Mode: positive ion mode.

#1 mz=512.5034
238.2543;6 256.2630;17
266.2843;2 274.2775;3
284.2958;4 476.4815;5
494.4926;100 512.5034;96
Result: [M+H]+ of Cer 32:0;O2, C32H65NO3. Confidence 0.97. Eluted at 386 s.
Annotated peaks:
- 512.5034: C32H66NO3+ (precursor)
- 494.4926: C32H64NO2+ (H2O lost)
- 476.4815: C32H62NO+ (2 H2O lost)
- 284.2958: C18H38NO+
- 256.2630: C16H34NO+
- 238.2543: C16H32N+

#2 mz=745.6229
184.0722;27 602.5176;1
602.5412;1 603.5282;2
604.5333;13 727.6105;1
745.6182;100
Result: SM 37:1;O2, C42H85N2O6P, [M+H]+; sphingomyelin by its class-specific fragments. Only the total of carbons and double bonds is known. Eluted at 402 s.
Annotated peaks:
- 745.6182: C42H86N2O6P+ (precursor)
- 184.0722: C5H15NO4P+

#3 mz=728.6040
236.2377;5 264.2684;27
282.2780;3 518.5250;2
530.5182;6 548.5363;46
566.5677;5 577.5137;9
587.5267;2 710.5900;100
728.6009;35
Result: C42H82NO8+; most likely C42H81NO8 as [M+H]+. No structure assigned. Confidence 0.96. Eluted at 410 s.
Annotated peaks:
- 728.6009: C42H82NO8+ (precursor)
- 710.5900: C42H80NO7+ (H2O lost)
- 566.5677: C40H72N+
- 264.2684: C18H34N+
- 236.2377: C16H30N+

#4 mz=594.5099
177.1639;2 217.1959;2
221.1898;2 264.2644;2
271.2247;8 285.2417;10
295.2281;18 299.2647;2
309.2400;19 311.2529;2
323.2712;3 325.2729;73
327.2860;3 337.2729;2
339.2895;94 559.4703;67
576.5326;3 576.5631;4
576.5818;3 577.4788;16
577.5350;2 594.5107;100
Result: diacylglycerol; DG 33:3; C36H64O5; [M+NH4]+. Only the total of carbons and double bonds is known. Eluted at 425 s.
Annotated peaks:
- 594.5107: C36H68NO5+ (precursor)
- 577.4788: C36H65O5+ (NH3 lost)
- 559.4703: C36H63O4+ (H2O + NH3 lost)
- 339.2895: C21H39O3+
- 325.2729: C20H37O3+
- 295.2281: C18H31O3+
- 285.2417: C17H33O3+

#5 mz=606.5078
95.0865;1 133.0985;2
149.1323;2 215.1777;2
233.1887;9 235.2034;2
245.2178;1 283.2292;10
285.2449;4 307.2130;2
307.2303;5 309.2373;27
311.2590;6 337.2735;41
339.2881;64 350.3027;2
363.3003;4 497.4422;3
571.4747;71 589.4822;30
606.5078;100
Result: Tentative composition C37H68NO5+. Eluted at 425 s.
Annotated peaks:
- 606.5078: C37H68NO5+ (precursor)
- 589.4822: C37H65O5+ (NH3 lost)
- 571.4747: C37H63O4+ (H2O + NH3 lost)
- 339.2881: C21H39O3+
- 337.2735: C21H37O3+
- 311.2590: C19H35O3+
- 283.2292: C20H29N+•
- 233.1887: C16H25O+

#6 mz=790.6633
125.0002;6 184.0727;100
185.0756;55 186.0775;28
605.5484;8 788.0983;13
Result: Level 3: PC O-37:0 | C45H92NO7P | [M+H]+. Eluted at 428 s.
Annotated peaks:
- 184.0727: C5H15NO4P+
- 125.0002: C2H6O4P+

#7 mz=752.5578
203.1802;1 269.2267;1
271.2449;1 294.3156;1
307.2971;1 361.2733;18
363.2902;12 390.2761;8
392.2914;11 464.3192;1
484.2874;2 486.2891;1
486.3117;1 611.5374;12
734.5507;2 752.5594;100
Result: [M+H]+ of PE O-38:5, C43H78NO7P. Confidence 0.95. Eluted at 431 s.
Annotated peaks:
- 752.5594: C43H79NO7P+ (precursor)
- 734.5507: C43H77NO6P+ (H2O lost)
- 611.5374: C41H71O3+
- 392.2914: C20H43NO4P+
- 390.2761: C20H41NO4P+
- 363.2902: C23H39O3+
- 361.2733: C23H37O3+
- 294.3156: C20H40N+
- 269.2267: C20H29+
- 203.1802: C15H23+

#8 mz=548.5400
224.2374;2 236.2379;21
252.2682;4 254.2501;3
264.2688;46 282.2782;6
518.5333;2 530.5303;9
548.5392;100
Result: Composition C36H70NO2+; not identified further. Confidence 1.00. Eluted at 448 s.
Annotated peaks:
- 548.5392: C36H70NO2+ (precursor)
- 530.5303: C36H68NO+ (H2O lost)
- 518.5333: C35H68NO+ (CH2O lost)
- 282.2782: C18H36NO+
- 264.2688: C18H34N+
- 252.2682: C17H34N+
- 236.2379: C16H30N+
- 224.2374: C15H30N+

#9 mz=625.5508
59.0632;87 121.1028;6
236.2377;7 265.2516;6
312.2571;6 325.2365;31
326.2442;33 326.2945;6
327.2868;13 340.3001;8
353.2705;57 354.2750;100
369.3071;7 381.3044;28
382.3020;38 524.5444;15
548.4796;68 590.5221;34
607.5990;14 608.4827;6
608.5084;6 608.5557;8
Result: Composition C37H73N2O5+; not identified further. Another ion of the same compound would help confirm this. Confidence 0.98. Eluted at 448 s.
Annotated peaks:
- 548.4796: C35H64O4+•
- 353.2705: C21H37O4+
- 340.3001: C24H38N+
- 325.2365: C19H33O4+
- 265.2516: C18H33O+
- 236.2377: C16H30N+

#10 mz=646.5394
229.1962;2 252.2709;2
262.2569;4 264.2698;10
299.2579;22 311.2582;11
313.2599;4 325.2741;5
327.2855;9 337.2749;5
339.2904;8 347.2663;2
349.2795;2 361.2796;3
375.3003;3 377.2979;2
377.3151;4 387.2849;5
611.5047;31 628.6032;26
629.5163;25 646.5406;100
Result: Composition C40H72NO5+; not identified further. Confidence 0.98. Eluted at 448 s.
Annotated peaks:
- 646.5406: C40H72NO5+ (precursor)
- 629.5163: C40H69O5+ (NH3 lost)
- 611.5047: C40H67O4+ (H2O + NH3 lost)
- 339.2904: C21H39O3+
- 337.2749: C21H37O3+
- 325.2741: C20H37O3+
- 311.2582: C19H35O3+
- 299.2579: C18H35O3+
- 264.2698: C18H34N+
- 229.1962: C17H25+

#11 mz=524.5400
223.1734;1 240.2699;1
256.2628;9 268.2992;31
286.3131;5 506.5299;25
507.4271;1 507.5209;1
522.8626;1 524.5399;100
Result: C34H70NO2+; most likely C34H69NO2 as [M+H]+. No structure assigned. Confidence 0.99. Eluted at 451 s.
Structure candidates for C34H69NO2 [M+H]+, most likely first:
- N-[(2S,3R)-3-hydroxyoctadecan-2-yl]hexadecanamide, CCCCCCCCCCCCCCCC(=O)NC(C)C(O)CCCCCCCCCCCCCCC, p=30%
- other, p=70%
Annotated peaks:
- 524.5399: C34H70NO2+ (precursor)
- 506.5299: C34H68NO+ (H2O lost)
- 268.2992: C18H38N+
- 256.2628: C16H34NO+

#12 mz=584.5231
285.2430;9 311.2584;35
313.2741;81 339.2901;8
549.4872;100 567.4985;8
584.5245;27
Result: Lipid: DG 16:0_16:1 (C35H66O5, [M+NH4]+). Chain lengths come from the fragments; sn-positions and double-bond positions are open. Eluted at 453 s.
Annotated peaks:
- 584.5245: C35H70NO5+ (precursor)
- 567.4985: C35H67O5+ (NH3 lost)
- 549.4872: C35H65O4+ (H2O + NH3 lost)
- 339.2901: C21H39O3+
- 313.2741: C19H37O3+
- 311.2584: C19H35O3+
- 285.2430: C17H33O3+

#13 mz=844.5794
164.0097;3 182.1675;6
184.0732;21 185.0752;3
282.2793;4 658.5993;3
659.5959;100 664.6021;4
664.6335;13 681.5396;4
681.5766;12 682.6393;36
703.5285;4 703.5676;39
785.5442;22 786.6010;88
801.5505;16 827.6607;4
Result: Composition C47H84NNaO8P+; not identified further. Another ion of the same compound would help confirm this. Confidence 0.91. Eluted at 454 s.
Annotated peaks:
- 664.6335: C44H83NNaO+

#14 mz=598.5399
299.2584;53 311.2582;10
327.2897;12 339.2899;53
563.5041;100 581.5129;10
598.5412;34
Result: Head-group and chain ions give diacylglycerol: DG 15:0_18:1, C36H68O5, [M+NH4]+. Eluted at 455 s.
Annotated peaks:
- 598.5412: C36H72NO5+ (precursor)
- 581.5129: C36H69O5+ (NH3 lost)
- 563.5041: C36H67O4+ (H2O + NH3 lost)
- 339.2899: C21H39O3+
- 327.2897: C20H39O3+
- 311.2582: C19H35O3+
- 299.2584: C18H35O3+

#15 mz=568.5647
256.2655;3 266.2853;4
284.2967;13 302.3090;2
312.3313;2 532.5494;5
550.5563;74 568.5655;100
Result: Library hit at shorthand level: Cer 36:0;O2 | C36H73NO3 | [M+H]+. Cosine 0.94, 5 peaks. Eluted at 458 s.
Annotated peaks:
- 568.5655: C36H74NO3+ (precursor)
- 550.5563: C36H72NO2+ (H2O lost)
- 284.2967: C18H38NO+
- 266.2853: C18H36N+

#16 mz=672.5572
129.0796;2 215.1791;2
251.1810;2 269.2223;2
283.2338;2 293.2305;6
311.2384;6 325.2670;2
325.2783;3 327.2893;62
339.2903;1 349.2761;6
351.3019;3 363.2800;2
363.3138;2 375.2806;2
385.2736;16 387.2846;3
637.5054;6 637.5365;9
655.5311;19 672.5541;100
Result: Tentative composition C42H74NO5+. Eluted at 459 s.
Annotated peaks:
- 672.5541: C42H74NO5+ (precursor)
- 655.5311: C42H71O5+ (NH3 lost)
- 385.2736: C25H37O3+
- 327.2893: C20H39O3+
- 311.2384: C22H31O+
- 293.2305: C15H33O5+

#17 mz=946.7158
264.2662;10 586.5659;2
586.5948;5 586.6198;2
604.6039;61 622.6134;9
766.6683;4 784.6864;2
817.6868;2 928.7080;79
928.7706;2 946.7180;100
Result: C52H100NO13+; most likely C52H99NO13 as [M+H]+. No structure assigned. Confidence 1.00. Eluted at 460 s.
Annotated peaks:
- 946.7180: C52H100NO13+ (precursor)
- 928.7080: C52H98NO12+ (H2O lost)
- 766.6683: C50H88NO4+
- 622.6134: C40H80NO3+
- 604.6039: C40H78NO2+
- 586.5948: C40H76NO+

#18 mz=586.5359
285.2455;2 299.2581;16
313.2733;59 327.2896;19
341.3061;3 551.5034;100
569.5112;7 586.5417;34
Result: C35H72NO5+; most likely C35H68O5 as [M+NH4]+. No structure assigned. Confidence 0.97. Eluted at 468 s.
Annotated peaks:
- 586.5417: C35H72NO5+ (precursor)
- 569.5112: C35H69O5+ (NH3 lost)
- 551.5034: C35H67O4+ (H2O + NH3 lost)
- 327.2896: C20H39O3+
- 313.2733: C19H37O3+
- 299.2581: C18H35O3+

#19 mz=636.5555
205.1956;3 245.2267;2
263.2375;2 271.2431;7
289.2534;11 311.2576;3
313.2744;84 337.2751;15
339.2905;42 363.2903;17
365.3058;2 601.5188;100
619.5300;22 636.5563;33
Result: Level 3: DG 36:3 | C39H70O5 | [M+NH4]+. Only the total of carbons and double bonds is known. Eluted at 471 s.
Annotated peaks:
- 636.5563: C39H74NO5+ (precursor)
- 619.5300: C39H71O5+ (NH3 lost)
- 601.5188: C39H69O4+ (H2O + NH3 lost)
- 363.2903: C23H39O3+
- 339.2905: C21H39O3+
- 337.2751: C21H37O3+
- 313.2744: C19H37O3+
- 289.2534: C20H33O+
- 271.2431: C20H31+

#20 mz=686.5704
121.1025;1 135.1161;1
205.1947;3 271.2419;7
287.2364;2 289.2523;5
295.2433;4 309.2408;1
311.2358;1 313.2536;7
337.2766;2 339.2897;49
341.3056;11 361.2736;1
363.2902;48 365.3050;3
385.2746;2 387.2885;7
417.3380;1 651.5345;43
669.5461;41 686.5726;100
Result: Fragments are those of a diacylglycerol. Mass fits DG 40:6, C43H72O5, as [M+NH4]+. Sum composition; the individual chains are not resolved. Eluted at 474 s.
Annotated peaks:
- 686.5726: C43H76NO5+ (precursor)
- 669.5461: C43H73O5+ (NH3 lost)
- 651.5345: C43H71O4+ (H2O + NH3 lost)
- 387.2885: C25H39O3+
- 385.2746: C25H37O3+
- 365.3050: C23H41O3+
- 363.2902: C23H39O3+
- 341.3056: C21H41O3+
- 339.2897: C21H39O3+
- 313.2536: C22H33O+
- 295.2433: C22H31+
- 289.2523: C20H33O+
- 271.2419: C20H31+
- 205.1947: C15H25+

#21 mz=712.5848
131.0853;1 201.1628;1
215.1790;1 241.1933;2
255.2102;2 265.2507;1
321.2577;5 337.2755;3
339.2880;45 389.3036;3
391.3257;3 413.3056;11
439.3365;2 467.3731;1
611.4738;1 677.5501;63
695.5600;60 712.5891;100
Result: Fragments are those of a diacylglycerol. Mass fits DG 18:1_24:6, C45H74O5, as [M+NH4]+. Eluted at 474 s.
Annotated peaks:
- 712.5891: C45H78NO5+ (precursor)
- 695.5600: C45H75O5+ (NH3 lost)
- 677.5501: C45H73O4+ (H2O + NH3 lost)
- 413.3056: C27H41O3+
- 389.3036: C25H41O3+
- 339.2880: C21H39O3+
- 337.2755: C21H37O3+
- 321.2577: C24H33+

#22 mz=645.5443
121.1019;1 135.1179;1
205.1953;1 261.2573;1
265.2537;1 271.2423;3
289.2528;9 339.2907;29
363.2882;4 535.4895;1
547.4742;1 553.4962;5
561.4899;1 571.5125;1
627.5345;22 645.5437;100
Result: Composition C41H73O5+; not identified further. Confidence 1.00. Eluted at 479 s.
Annotated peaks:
- 645.5437: C41H73O5+ (precursor)
- 627.5345: C41H71O4+ (H2O lost)
- 553.4962: C38H65O2+ (C3H8O3 lost)
- 363.2882: C23H39O3+
- 339.2907: C21H39O3+
- 289.2528: C20H33O+
- 271.2423: C20H31+

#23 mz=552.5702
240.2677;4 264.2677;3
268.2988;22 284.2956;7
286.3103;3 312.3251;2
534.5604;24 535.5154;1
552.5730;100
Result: C36H74NO2+; most likely C36H73NO2 as [M+H]+. No structure assigned. Confidence 0.98. Eluted at 481 s.
Structure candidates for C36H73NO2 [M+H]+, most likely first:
- N-[(2S,3R)-3-hydroxyoctadecan-2-yl]octadecanamide, CCCCCCCCCCCCCCCCCC(=O)NC(C)C(O)CCCCCCCCCCCCCCC, p=30%
- N-(12-hydroxyoctadecyl)octadecanamide, CCCCCCCCCCCCCCCCCC(=O)NCCCCCCCCCCCC(O)CCCCCC, p=4%
- other, p=66%
Annotated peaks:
- 552.5730: C36H74NO2+ (precursor)
- 534.5604: C36H72NO+ (H2O lost)
- 312.3251: C20H42NO+
- 286.3103: C18H40NO+
- 284.2956: C18H38NO+
- 268.2988: C18H38N+
- 264.2677: C18H34N+
- 240.2677: C16H34N+

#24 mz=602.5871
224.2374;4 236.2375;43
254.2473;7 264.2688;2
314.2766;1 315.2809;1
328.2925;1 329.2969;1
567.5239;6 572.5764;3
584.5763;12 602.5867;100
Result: Composition C40H76NO2+; not identified further. Confidence 0.99. Eluted at 481 s.
Annotated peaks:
- 602.5867: C40H76NO2+ (precursor)
- 584.5763: C40H74NO+ (H2O lost)
- 572.5764: C39H74NO+ (CH2O lost)
- 264.2688: C18H34N+
- 254.2473: C16H32NO+
- 236.2375: C16H30N+
- 224.2374: C15H30N+

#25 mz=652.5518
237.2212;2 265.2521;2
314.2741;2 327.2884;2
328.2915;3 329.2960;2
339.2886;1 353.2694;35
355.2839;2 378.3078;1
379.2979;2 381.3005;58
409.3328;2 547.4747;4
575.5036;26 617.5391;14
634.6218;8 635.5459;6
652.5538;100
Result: Composition C39H74NO6+; not identified further. Confidence 0.92. Eluted at 482 s.
Annotated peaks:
- 652.5538: C39H74NO6+ (precursor)
- 635.5459: C39H73NO5+•
- 617.5391: C39H71NO4+•
- 575.5036: C37H67O4+ (C2H7NO2 lost)
- 381.3005: C23H41O4+
- 353.2694: C21H37O4+
- 237.2212: C16H29O+

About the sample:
Source: Homo sapiens
Study design: Huh-7 (HuH-7 Lok) hepatoma cells with stable overexpression or shRNA knockdown of NAFLD-associated genes (GCKR, PPP1R3B, TM6SF2) were lipid-starved and loaded with oleic acid. Untargeted lipidomics compares each modified line with its vector or non-targeting control.
Time: 24 h
Treatment: oleic acid 200 uM
Method: positive mode QTOF lipidomics
Strain: HuH-7 Lok
Medium: delipidated serum DMEM
Genotype: non-targeting shRNA control
Material: cultured hepatoma cells
Title: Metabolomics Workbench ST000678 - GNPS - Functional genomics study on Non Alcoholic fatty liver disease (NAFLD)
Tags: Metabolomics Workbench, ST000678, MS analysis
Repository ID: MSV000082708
